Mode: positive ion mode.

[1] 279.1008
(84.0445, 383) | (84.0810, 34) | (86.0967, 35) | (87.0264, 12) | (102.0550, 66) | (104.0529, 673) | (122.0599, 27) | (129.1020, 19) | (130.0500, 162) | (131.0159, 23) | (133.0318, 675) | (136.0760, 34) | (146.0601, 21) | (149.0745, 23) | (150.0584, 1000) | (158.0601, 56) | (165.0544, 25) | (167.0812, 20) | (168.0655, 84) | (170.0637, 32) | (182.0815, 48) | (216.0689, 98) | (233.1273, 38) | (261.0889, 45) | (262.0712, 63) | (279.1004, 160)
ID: [M+H]+ of gamma-Glutamylmethionine (C10H18N2O5S); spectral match. CSCCC(NC(=O)CCC(N)C(=O)O)C(=O)O. (Organic acids and derivatives > Carboxylic acids and derivatives). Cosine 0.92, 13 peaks. Elutes at 0.5 min.
Peak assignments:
  84.0445 C4H6NO+
  87.0264 C4H7S+
  102.0550 C4H8NO2+ (piece *CCC(N)C(=O)O)
  104.0529 C4H10NS+
  122.0599 C7H8NO+
  130.0500 C5H8NO3+ (piece *C(=O)CCC(N)C(=O)O)
  131.0159 C5H7O2S+
  133.0318 C5H9O2S+ (piece *C(CCSC)C(=O)O)
  150.0584 C5H12NO2S+ (piece *NC(CCSC)C(=O)O)
  168.0655 C8H10NO3+
  170.0637 C8H12NOS+
  216.0689 C9H14NO3S+
  279.1004 C10H19N2O5S+ precursor

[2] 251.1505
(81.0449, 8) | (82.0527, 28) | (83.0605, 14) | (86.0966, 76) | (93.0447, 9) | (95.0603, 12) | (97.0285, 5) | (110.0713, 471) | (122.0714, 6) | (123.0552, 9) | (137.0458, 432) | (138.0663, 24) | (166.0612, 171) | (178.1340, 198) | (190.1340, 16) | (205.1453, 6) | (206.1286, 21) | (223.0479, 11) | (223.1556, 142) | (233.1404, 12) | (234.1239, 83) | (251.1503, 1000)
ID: Ion formula C12H19N4O2+; adduct and structure open. Possibly formed in the source. (p = 1.00). Elutes at 0.6 min.
Peak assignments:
  86.0966 C5H12N+
  110.0713 C5H8N3+
  137.0458 C5H5N4O+
  138.0663 C6H8N3O+
  166.0612 C7H8N3O2+
  178.1340 C10H16N3+
  206.1286 C11H16N3O+
  223.1556 C11H19N4O+
  234.1239 C12H16N3O2+
  251.1503 C12H19N4O2+ precursor

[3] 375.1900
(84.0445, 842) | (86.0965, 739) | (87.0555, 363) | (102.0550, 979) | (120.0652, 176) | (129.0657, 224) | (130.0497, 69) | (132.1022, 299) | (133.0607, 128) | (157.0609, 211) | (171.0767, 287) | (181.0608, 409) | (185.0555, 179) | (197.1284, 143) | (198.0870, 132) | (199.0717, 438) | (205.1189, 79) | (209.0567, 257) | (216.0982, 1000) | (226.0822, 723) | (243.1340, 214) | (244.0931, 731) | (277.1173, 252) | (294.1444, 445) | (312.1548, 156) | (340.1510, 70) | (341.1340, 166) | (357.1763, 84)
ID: Likely formula C15H26N4O7 ([M+H]+, ion C15H27N4O7+). (p = 0.99). Elutes at 0.9 min.
Peak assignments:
  84.0445 C4H6NO+
  86.0965 C5H12N+
  87.0555 C3H7N2O+
  102.0550 C4H8NO2+
  120.0652 C4H10NO3+
  129.0657 C5H9N2O2+
  130.0497 C5H8NO3+
  132.1022 C6H14NO2+
  133.0607 C4H9N2O3+
  157.0609 C6H9N2O3+
  171.0767 C7H11N2O3+
  181.0608 C8H9N2O3+
  185.0555 C7H9N2O4+
  197.1284 C10H17N2O2+
  198.0870 C8H12N3O3+
  199.0717 C8H11N2O4+
  205.1189 C8H17N2O4+
  216.0982 C8H14N3O4+
  226.0822 C9H12N3O4+
  243.1340 C11H19N2O4+
  244.0931 C9H14N3O5+
  277.1173 C14H17N2O4+
  294.1444 C14H20N3O4+
  312.1548 C14H22N3O5+
  340.1510 C15H22N3O6+
  357.1763 C15H25N4O6+

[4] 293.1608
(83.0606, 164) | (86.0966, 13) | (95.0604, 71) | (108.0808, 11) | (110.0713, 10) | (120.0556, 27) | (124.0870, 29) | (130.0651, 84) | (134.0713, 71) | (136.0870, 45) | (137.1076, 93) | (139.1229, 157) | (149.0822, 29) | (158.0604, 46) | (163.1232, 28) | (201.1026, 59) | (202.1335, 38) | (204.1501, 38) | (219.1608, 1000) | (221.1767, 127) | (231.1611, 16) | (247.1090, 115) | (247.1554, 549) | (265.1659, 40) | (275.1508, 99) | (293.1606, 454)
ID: Formula C14H20N4O3 ([M+H]+), rings plus double bonds: 7. No structure assigned. Elutes at 1.0 min.
Peak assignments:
  83.0606 C4H7N2+
  95.0604 C5H7N2+
  130.0651 C9H8N+
  134.0713 C7H8N3+
  136.0870 C7H10N3+
  137.1076 C8H13N2+
  139.1229 C8H15N2+
  158.0604 C10H8NO+
  201.1026 C12H13N2O+
  219.1608 C12H19N4+
  221.1767 C12H21N4+
  247.1090 C13H15N2O3+
  247.1554 C13H19N4O+
  265.1659 C13H21N4O2+
  275.1508 C14H19N4O2+
  293.1606 C14H21N4O3+ precursor

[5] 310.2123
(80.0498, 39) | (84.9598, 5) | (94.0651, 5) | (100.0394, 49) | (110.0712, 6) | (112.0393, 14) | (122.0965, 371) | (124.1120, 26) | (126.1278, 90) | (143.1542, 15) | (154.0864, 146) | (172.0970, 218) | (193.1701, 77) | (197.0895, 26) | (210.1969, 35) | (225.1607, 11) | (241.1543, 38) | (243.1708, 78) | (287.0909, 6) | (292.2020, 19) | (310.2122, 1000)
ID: Likely formula C16H27N3O3 ([M+H]+, ion C16H28N3O3+). (p = 0.72). Elutes at 1.8 min.
Peak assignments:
  80.0498 C5H6N+
  100.0394 C4H6NO2+
  122.0965 C8H12N+
  124.1120 C8H14N+
  126.1278 C8H16N+
  154.0864 C8H12NO2+
  172.0970 C8H14NO3+
  193.1701 C12H21N2+
  210.1969 C12H24N3+
  241.1543 C12H21N2O3+
  243.1708 C12H23N2O3+
  292.2020 C16H26N3O2+
  310.2122 C16H28N3O3+ precursor
Ranked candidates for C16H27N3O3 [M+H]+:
  O=C(O)CCC(=O)NCCCCNCCCCn1cccc1 (in silico), p=0.16
  not listed, p=0.84

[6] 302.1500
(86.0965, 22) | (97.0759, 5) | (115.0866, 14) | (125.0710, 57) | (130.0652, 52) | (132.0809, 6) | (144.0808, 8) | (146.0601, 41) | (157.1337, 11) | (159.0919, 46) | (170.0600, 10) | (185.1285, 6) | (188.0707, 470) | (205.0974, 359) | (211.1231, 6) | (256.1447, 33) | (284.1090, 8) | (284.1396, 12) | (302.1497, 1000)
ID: Ion formula C16H20N3O3+; adduct and structure open. Class: Carboxylic acids and derivatives. (p = 0.93). Elutes at 1.9 min.
Peak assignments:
  86.0965 C5H12N+
  125.0710 C6H9N2O+
  130.0652 C9H8N+
  146.0601 C9H8NO+
  159.0919 C10H11N2+
  188.0707 C11H10NO2+
  205.0974 C11H13N2O2+
  256.1447 C15H18N3O+
  302.1497 C16H20N3O3+ precursor

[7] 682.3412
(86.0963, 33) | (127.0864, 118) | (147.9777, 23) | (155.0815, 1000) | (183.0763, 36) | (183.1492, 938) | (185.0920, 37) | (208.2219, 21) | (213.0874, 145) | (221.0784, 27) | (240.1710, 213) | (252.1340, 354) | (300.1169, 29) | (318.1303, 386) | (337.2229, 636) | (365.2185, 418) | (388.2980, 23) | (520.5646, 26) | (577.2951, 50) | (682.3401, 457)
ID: Likely formula C30H47N7O11 ([M+H]+, ion C30H48N7O11+). (p = 0.98). Elutes at 2.0 min.
Peak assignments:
  127.0864 C6H11N2O+
  155.0815 C7H11N2O2+
  183.1492 C10H19N2O+
  240.1710 C12H22N3O2+
  252.1340 C12H18N3O3+
  682.3401 C30H48N7O11+ precursor

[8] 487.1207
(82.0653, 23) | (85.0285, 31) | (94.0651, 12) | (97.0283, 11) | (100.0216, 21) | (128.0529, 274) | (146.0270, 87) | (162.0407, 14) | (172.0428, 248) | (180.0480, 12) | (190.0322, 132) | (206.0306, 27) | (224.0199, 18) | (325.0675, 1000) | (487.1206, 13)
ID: Likely formula C20H26N2O8S2 ([M+H]+, ion C20H27N2O8S2+). Class: Carboxylic acids and derivatives. (p = 0.99). Elutes at 2.1 min.
Peak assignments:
  128.0529 C6H10NS+
  146.0270 C5H8NO2S+
  172.0428 C7H10NO2S+
  190.0322 C10H8NOS+
  325.0675 C14H17N2O3S2+
  487.1206 C20H27N2O8S2+ precursor
Ranked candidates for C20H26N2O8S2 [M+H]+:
  CC1(C(=O)O)CSC(C2CSC(c3ccccc3OC3OC(CO)C(O)C(O)C3O)=N2)N1 (in silico), p=0.08
  CN1C(C(=O)O)CSC1C1CSC(c2ccccc2OC2OC(CO)C(O)C(O)C2O)=N1 (in silico), p=0.05
  CC1(C(=O)OC2OC(CO)C(O)C(O)C2O)CSC(C2CSC(c3ccccc3O)=N2)N1 (in silico), p=0.03
  not listed, p=0.84

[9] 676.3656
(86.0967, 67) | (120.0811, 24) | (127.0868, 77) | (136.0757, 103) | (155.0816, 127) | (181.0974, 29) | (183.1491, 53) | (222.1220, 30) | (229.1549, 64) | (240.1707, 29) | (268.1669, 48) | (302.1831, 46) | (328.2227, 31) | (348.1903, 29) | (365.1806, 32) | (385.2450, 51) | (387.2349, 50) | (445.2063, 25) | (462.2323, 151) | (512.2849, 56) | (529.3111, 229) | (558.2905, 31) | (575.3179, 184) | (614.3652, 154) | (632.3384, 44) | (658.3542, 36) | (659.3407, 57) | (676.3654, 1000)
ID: Likely formula C30H51N7O9 ([M+Na]+, ion C30H51N7NaO9+). Class: Polypeptides. (p = 0.94). Elutes at 2.3 min.
Peak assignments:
  86.0967 C5H12N+
  120.0811 C8H10N+
  127.0868 C6H11N2O+
  136.0757 C8H10NO+
  155.0816 C7H11N2O2+
  181.0974 C9H13N2O2+
  183.1491 C10H19N2O+
  222.1220 C9H17N3NaO2+
  229.1549 C11H21N2O3+
  240.1707 C12H22N3O2+
  614.3652 C29H49N7NaO6+
  658.3542 C30H49N7NaO8+
  659.3407 C30H48N6NaO9+
  676.3654 C30H51N7NaO9+ precursor
Ranked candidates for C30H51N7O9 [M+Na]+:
  CCC(C)C(NC(=O)C(N)CC(N)=O)C(=O)N1CCCC1C(=O)N1CCCC1C(=O)NC(CC(C)C)C(=O)NC(C(=O)O)C(C)O, p=0.52
  CC(C)CC(NC(=O)C1CCCN1C(=O)C1CCCN1C(=O)C(CC(C)C)NC(=O)C(N)CC(N)=O)C(=O)NC(C(=O)O)C(C)O, p=0.07
  not listed, p=0.41

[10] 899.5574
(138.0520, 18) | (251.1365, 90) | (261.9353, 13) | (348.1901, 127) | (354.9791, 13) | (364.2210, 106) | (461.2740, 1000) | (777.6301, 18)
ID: Ion formula C44H76N8NaO10+; adduct and structure open. Another ion of the same compound would help confirm this. (p = 0.95). Elutes at 2.6 min.

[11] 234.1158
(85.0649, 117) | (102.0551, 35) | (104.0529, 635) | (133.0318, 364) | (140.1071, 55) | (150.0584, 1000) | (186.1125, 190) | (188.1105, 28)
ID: Likely formula C10H19NO3S ([M+H]+, ion C10H20NO3S+). Class: Carboxylic acids and derivatives. (p = 1.00). Elutes at 2.8 min.
Peak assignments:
  85.0649 C5H9O+
  104.0529 C4H10NS+
  133.0318 C5H9O2S+
  140.1071 C8H14NO+
  150.0584 C5H12NO2S+
  186.1125 C9H16NO3+

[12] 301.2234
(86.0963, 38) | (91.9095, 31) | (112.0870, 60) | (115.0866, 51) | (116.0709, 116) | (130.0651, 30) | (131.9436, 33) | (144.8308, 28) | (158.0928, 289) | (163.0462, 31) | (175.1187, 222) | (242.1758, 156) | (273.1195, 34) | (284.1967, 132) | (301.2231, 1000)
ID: Likely formula C14H28N4O3 ([M+H]+, ion C14H29N4O3+). Class: Carboxylic acids and derivatives. (p = 0.97). Elutes at 2.9 min.
Peak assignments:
  86.0963 C5H12N+
  112.0870 C5H10N3+
  115.0866 C5H11N2O+
  116.0709 C5H10NO2+
  130.0651 C9H8N+
  158.0928 C6H12N3O2+
  175.1187 C6H15N4O2+
  242.1758 C13H24NO3+
  284.1967 C14H26N3O3+
  301.2231 C14H29N4O3+ precursor

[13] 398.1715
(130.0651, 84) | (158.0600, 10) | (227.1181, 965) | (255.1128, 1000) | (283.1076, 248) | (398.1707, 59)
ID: Likely formula C21H23N3O5 ([M+H]+, ion C21H24N3O5+). Class: Carboxylic acids and derivatives. (p = 0.95). Elutes at 2.9 min.
Peak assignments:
  130.0651 C9H8N+
  227.1181 C14H15N2O+
  255.1128 C15H15N2O2+
  283.1076 C16H15N2O3+
  398.1707 C21H24N3O5+ precursor

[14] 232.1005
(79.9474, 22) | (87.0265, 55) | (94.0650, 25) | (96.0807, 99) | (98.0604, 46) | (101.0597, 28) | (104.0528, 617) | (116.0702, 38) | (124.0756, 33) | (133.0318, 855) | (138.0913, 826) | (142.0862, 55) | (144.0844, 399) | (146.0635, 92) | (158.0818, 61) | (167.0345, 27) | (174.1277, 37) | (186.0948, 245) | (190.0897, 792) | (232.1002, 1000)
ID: Best ion formula, uncertain: C10H18NO3S+. (p = 0.77). Elutes at 2.9 min.
Peak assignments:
  87.0265 C4H7S+
  96.0807 C6H10N+
  98.0604 C5H8NO+
  104.0528 C4H10NS+
  116.0702 C5H10NO2+
  133.0318 C5H9O2S+
  138.0913 C8H12NO+
  142.0862 C7H12NO2+
  144.0844 C7H14NS+
  146.0635 C6H12NOS+
  158.0818 C7H12NO3+
  186.0948 C9H16NOS+
  190.0897 C8H16NO2S+
  232.1002 C10H18NO3S+ precursor
Ranked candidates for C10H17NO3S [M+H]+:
  CSCCC(NC(C)=CC(C)=O)C(=O)O (in silico), p=0.19
  not listed, p=0.81

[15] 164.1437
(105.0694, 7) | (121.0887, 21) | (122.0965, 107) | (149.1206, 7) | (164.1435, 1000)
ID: Likely formula C11H17N ([M+H]+, ion C11H18N+). (p = 0.96). Elutes at 2.9 min.
Peak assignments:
  105.0694 C8H9+
  121.0887 C8H11N+•
  122.0965 C8H12N+
  164.1435 C11H18N+ precursor

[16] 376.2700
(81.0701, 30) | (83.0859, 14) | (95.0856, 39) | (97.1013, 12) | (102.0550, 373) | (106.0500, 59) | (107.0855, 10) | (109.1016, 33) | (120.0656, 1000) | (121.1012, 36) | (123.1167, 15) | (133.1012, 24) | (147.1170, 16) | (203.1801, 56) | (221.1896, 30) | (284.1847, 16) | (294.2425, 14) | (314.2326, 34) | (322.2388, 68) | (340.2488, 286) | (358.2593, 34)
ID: Likely formula C19H37NO6 ([M+H]+, ion C19H38NO6+). (p = 0.96). Elutes at 3.3 min.
Peak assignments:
  102.0550 C4H8NO2+
  106.0500 C3H8NO3+
  120.0656 C4H10NO3+
  203.1801 C15H23+
  322.2388 C19H32NO3+
  340.2488 C19H34NO4+

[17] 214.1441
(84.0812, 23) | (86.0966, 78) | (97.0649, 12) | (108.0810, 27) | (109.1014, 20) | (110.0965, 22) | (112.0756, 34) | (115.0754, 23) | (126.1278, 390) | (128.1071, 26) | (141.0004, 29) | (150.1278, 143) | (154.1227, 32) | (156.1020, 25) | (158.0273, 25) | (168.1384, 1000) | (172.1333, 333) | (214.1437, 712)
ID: Likely formula C11H19NO3 ([M+H]+, ion C11H20NO3+). Class: Carboxylic acids and derivatives. (p = 0.98). Elutes at 3.4 min.
Peak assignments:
  86.0966 C5H12N+
  126.1278 C8H16N+
  150.1278 C10H16N+
  168.1384 C10H18NO+
  172.1333 C9H18NO2+
  214.1437 C11H20NO3+ precursor
Ranked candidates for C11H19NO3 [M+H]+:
  4-methyl-2-[[(Z)-4-oxopent-2-en-2-yl]amino]pentanoic acid, CC(=O)C=C(C)NC(CC(C)C)C(=O)O, p=0.30
  CCC(C)C(NC(C)=CC(C)=O)C(=O)O (in silico), p=0.03
  not listed, p=0.67

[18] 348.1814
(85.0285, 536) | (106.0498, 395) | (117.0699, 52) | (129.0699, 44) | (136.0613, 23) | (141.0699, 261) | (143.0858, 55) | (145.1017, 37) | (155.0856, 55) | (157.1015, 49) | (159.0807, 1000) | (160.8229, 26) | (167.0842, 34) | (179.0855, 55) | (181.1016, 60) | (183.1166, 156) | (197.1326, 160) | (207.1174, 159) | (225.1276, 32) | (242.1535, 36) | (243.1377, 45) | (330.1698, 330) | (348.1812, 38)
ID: Likely formula C19H25NO5 ([M+H]+, ion C19H26NO5+). (p = 0.75). Elutes at 3.5 min.
Peak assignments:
  85.0285 C4H5O2+
  106.0498 C3H8NO3+
  117.0699 C9H9+
  129.0699 C10H9+
  141.0699 C11H9+
  143.0858 C11H11+
  155.0856 C12H11+
  157.1015 C12H13+
  159.0807 C11H11O+
  179.0855 C14H11+
  181.1016 C14H13+
  183.1166 C14H15+
  197.1326 C15H17+
  207.1174 C16H15+
  243.1377 C16H19O2+
  330.1698 C19H24NO4+
  348.1812 C19H26NO5+ precursor

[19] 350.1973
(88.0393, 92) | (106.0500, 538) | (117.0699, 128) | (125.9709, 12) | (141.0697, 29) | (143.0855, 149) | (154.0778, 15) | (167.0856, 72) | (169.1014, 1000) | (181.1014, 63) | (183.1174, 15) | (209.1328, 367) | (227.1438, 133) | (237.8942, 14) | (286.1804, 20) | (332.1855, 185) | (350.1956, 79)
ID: Best ion formula, uncertain: C19H28NO5+. (p = 0.65). Elutes at 3.5 min.
Peak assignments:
  88.0393 C3H6NO2+
  106.0500 C3H8NO3+
  117.0699 C9H9+
  143.0855 C11H11+
  167.0856 C13H11+
  169.1014 C13H13+
  181.1014 C14H13+
  209.1328 C16H17+
  227.1438 C16H19O+
  332.1855 C19H26NO4+
  350.1956 C19H28NO5+ precursor

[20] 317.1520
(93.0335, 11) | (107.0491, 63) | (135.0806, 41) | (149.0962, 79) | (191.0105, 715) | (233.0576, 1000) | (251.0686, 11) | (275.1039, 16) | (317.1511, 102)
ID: Likely formula C15H25O5P ([M+H]+, ion C15H26O5P+). (p = 0.99). Elutes at 3.6 min.
Peak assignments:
  107.0491 C7H7O+
  135.0806 C9H11O+
  149.0962 C10H13O+
  191.0105 C6H8O5P+
  233.0576 C9H14O5P+
  317.1511 C15H26O5P+ precursor

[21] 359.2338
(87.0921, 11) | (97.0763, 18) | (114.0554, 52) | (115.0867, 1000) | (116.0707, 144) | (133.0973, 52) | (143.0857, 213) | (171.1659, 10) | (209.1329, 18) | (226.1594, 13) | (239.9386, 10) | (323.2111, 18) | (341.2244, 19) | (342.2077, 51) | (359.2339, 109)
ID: Likely formula C21H30N2O3 ([M+H]+, ion C21H31N2O3+). Class: Carboxylic acids and derivatives. (p = 0.71). Elutes at 3.7 min.
Peak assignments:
  114.0554 C5H8NO2+
  115.0867 C5H11N2O+
  116.0707 C5H10NO2+
  133.0973 C5H13N2O2+
  143.0857 C11H11+
  342.2077 C21H28NO3+
  359.2339 C21H31N2O3+ precursor

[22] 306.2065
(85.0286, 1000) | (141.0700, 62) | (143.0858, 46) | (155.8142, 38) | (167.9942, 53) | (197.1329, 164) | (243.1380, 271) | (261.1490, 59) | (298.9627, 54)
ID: C18H28NO3+ fits the precursor and fragments; [M+H]+ of C18H27NO3. Structure not assigned. Elutes at 4.2 min.
Peak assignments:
  85.0286 C4H5O2+
  141.0700 C11H9+
  143.0858 C11H11+
  197.1329 C15H17+
  243.1380 C16H19O2+
  261.1490 C16H21O3+

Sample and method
The study covers: Pseudomonas, Bacillus
MS platform: Q Exactive
Preparation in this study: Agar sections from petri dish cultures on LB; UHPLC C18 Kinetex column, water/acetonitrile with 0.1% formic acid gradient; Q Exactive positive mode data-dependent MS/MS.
Medium: LB agar
Time: 72 h
Genotype: wild type
Data set: Pseud Bac timecourse 2
